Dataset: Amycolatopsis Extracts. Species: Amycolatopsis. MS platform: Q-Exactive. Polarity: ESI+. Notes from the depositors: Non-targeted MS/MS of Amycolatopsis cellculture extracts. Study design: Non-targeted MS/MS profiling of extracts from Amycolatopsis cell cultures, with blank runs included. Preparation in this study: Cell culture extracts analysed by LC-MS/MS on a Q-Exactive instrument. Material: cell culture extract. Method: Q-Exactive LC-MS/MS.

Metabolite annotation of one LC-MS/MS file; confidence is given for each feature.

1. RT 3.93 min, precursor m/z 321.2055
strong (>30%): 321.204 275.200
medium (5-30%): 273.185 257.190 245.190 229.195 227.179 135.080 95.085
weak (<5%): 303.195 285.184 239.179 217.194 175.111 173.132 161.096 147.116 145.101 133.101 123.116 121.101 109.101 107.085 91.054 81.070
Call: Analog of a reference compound (CC(C(=O)O)=C1CCC2(C)CCC(O)C(C)C2C1=O); mass difference +54.0470, +C4H6. So [M+H]+ of C19H28O4. The link is tentative.
Assigned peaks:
321.204 = C19H29O4+ precursor
303.195 = C19H27O3+
285.184 = C19H25O2+
275.200 = C18H27O2+
257.190 = C18H25O+
239.179 = C18H23+
229.195 = C17H25+
175.111 = C12H15O+
173.132 = C13H17+
161.096 = C11H13O+
147.116 = C11H15+
145.101 = C11H13+
133.101 = C10H13+
123.116 = C9H15+
121.101 = C9H13+
109.101 = C8H13+
107.085 = C8H11+
95.085 = C7H11+
81.070 = C6H9+

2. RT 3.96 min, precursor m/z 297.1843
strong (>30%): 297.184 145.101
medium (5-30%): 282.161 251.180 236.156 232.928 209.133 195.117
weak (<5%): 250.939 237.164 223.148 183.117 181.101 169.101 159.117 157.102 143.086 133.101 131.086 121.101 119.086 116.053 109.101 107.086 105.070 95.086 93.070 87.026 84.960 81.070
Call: The ion is C20H25O2+.
Assigned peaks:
297.184 = C20H25O2+ precursor
282.161 = C19H22O2+•
251.180 = C19H23+
237.164 = C18H21+
236.156 = C18H20+•
223.148 = C17H19+
209.133 = C16H17+
195.117 = C15H15+
183.117 = C14H15+
181.101 = C14H13+
169.101 = C13H13+
157.102 = C12H13+
145.101 = C11H13+
143.086 = C11H11+
133.101 = C10H13+
131.086 = C10H11+
119.086 = C9H11+
107.086 = C8H11+
95.086 = C7H11+
93.070 = C7H9+

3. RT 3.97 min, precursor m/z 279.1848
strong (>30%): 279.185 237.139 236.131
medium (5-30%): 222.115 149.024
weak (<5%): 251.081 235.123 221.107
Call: The ion is C19H23N2+.
Assigned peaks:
279.185 = C19H23N2+ precursor
237.139 = C16H17N2+
236.131 = C16H16N2+•

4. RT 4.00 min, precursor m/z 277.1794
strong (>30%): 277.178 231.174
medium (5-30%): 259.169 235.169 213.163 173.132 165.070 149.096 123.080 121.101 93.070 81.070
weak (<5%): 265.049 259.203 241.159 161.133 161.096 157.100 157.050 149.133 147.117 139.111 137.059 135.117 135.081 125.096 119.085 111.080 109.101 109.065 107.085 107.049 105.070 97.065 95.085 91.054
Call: C17H25O3+; most likely C17H24O3 as [M+H]+. No structure assigned.
Chance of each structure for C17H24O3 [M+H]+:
0.55 13-Keto-8(14)-Podocarpen-18-oic acid, CC1(C(=O)O)CCCC2(C)C3CCC(=O)C=C3CCC12
0.04 CC1(C(=O)O)CCC2C(CCC3=CC(=O)CCC32C)C1
0.03 CC(C)=C1CC(C)(C(=O)O)C23CCCC12CC(=O)CC3
0.38 something else
Assigned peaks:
277.178 = C17H25O3+ precursor
259.169 = C17H23O2+
241.159 = C17H21O+
235.169 = C15H23O2+
231.174 = C16H23O+
213.163 = C16H21+
173.132 = C13H17+
161.133 = C12H17+
161.096 = C11H13O+
157.100 = C12H13+
149.133 = C11H17+
149.096 = C10H13O+
147.117 = C11H15+
139.111 = C9H15O+
137.059 = C8H9O2+
135.117 = C10H15+
135.081 = C9H11O+
125.096 = C8H13O+
123.080 = C8H11O+
121.101 = C9H13+
119.085 = C9H11+
111.080 = C7H11O+
109.101 = C8H13+
109.065 = C7H9O+
107.085 = C8H11+
107.049 = C7H7O+
105.070 = C8H9+
97.065 = C6H9O+
95.085 = C7H11+
93.070 = C7H9+
91.054 = C7H7+
81.070 = C6H9+

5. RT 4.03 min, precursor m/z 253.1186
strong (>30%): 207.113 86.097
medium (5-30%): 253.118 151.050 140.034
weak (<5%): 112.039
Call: C12H17N2O4+; most likely C12H16N2O4 as [M+H]+. No structure assigned.
Chance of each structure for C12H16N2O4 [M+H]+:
0.16 CCC(C)C(NC(=O)c1ncccc1O)C(=O)O
0.84 something else
Assigned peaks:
253.118 = C12H17N2O4+ precursor
207.113 = C11H15N2O2+
151.050 = C7H7N2O2+
140.034 = C6H6NO3+
86.097 = C5H12N+

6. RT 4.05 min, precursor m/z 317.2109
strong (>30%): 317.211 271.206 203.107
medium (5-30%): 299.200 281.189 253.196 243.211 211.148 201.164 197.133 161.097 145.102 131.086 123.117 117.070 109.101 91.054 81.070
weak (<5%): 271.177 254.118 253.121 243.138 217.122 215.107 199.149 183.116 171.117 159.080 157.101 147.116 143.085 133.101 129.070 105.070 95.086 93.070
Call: C20H29O3+; most likely C20H28O3 as [M+H]+. No structure assigned.
Chance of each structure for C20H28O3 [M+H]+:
0.23 CC(C)(O)c1ccc2c(c1)CCC1C(C)(C(=O)O)CCCC21C
0.14 15,18-Dihydroxyabieta-8,11,13-trien-7-one, CC(C)(O)c1ccc2c(c1)C(=O)CC1C(C)(CO)CCCC21C
0.63 something else
Assigned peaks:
317.211 = C20H29O3+ precursor
299.200 = C20H27O2+
281.189 = C20H25O+
271.206 = C19H27O+
253.196 = C19H25+
243.211 = C18H27+
243.138 = C16H19O2+
215.107 = C14H15O2+
211.148 = C16H19+
203.107 = C13H15O2+
201.164 = C15H21+
199.149 = C15H19+
197.133 = C15H17+
161.097 = C11H13O+
157.101 = C12H13+
145.102 = C11H13+
143.085 = C11H11+
131.086 = C10H11+
123.117 = C9H15+
117.070 = C9H9+
109.101 = C8H13+
105.070 = C8H9+
95.086 = C7H11+
91.054 = C7H7+
81.070 = C6H9+

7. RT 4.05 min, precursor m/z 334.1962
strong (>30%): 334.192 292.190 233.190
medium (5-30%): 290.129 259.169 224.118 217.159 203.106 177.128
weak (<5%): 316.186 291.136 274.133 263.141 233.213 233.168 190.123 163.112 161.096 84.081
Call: No confident match or formula.

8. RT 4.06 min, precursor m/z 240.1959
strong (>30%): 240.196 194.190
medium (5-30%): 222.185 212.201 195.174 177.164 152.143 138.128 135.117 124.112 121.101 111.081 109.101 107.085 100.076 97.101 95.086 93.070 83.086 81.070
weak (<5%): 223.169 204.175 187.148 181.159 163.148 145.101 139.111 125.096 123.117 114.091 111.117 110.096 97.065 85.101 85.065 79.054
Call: The ion is C14H26NO2+.
Assigned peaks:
240.196 = C14H26NO2+ precursor
223.169 = C14H23O2+
222.185 = C14H24NO+
212.201 = C13H26NO+
204.175 = C14H22N+
195.174 = C13H23O+
194.190 = C13H24N+
187.148 = C14H19+
177.164 = C13H21+
163.148 = C12H19+
152.143 = C10H18N+
138.128 = C9H16N+
135.117 = C10H15+
125.096 = C8H13O+
124.112 = C8H14N+
121.101 = C9H13+
114.091 = C6H12NO+
111.117 = C8H15+
111.081 = C7H11O+
110.096 = C7H12N+
109.101 = C8H13+
107.085 = C8H11+
100.076 = C5H10NO+
97.101 = C7H13+
97.065 = C6H9O+
95.086 = C7H11+
93.070 = C7H9+
85.101 = C6H13+
83.086 = C6H11+
81.070 = C6H9+
79.054 = C6H7+

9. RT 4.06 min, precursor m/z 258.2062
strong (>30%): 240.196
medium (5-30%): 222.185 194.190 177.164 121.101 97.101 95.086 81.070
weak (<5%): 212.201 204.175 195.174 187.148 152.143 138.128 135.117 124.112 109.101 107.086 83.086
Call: C14H28NO3+; most likely C14H27NO3 as [M+H]+. No structure assigned.
Chance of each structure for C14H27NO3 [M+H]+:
0.12 14-amino-14-oxotetradecanoic acid, NC(=O)CCCCCCCCCCCCC(=O)O (in silico)
0.06 14-amino-7-oxotetradecanoic acid, NCCCCCCCC(=O)CCCCCC(=O)O
0.82 something else
Assigned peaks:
240.196 = C14H26NO2+
222.185 = C14H24NO+
212.201 = C13H26NO+
195.174 = C13H23O+
194.190 = C13H24N+
177.164 = C13H21+
138.128 = C9H16N+
121.101 = C9H13+
97.101 = C7H13+
95.086 = C7H11+
83.086 = C6H11+
81.070 = C6H9+

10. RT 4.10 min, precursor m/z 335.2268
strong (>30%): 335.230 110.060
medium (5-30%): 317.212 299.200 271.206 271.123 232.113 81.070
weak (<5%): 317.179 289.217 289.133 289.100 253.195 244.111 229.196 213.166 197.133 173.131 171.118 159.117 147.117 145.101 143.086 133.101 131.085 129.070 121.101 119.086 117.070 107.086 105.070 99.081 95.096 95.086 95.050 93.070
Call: Not annotated.

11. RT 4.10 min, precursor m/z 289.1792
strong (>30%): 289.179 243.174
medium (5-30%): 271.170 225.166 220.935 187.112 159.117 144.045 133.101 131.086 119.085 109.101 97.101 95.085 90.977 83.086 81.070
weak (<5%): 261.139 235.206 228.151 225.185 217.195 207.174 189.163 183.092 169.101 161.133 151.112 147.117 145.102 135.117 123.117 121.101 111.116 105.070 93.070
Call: The ion is C18H25O3+.
Assigned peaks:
289.179 = C18H25O3+ precursor
271.170 = C18H23O2+
243.174 = C17H23O+
228.151 = C16H20O+•
217.195 = C16H25+
207.174 = C14H23O+
189.163 = C14H21+
187.112 = C13H15O+
169.101 = C13H13+
161.133 = C12H17+
159.117 = C12H15+
151.112 = C10H15O+
147.117 = C11H15+
145.102 = C11H13+
135.117 = C10H15+
133.101 = C10H13+
131.086 = C10H11+
123.117 = C9H15+
121.101 = C9H13+
119.085 = C9H11+
111.116 = C8H15+
109.101 = C8H13+
105.070 = C8H9+
97.101 = C7H13+
95.085 = C7H11+
93.070 = C7H9+
83.086 = C6H11+
81.070 = C6H9+

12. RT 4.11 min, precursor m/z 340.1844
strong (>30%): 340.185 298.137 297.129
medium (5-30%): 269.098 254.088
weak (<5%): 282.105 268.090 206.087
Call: C20H26N3S+; most likely C20H25N3S as [M+H]+. No structure assigned.
Assigned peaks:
340.185 = C20H26N3S+ precursor
298.137 = C17H20N3S+
297.129 = C17H19N3S+•
269.098 = C15H15N3S+•
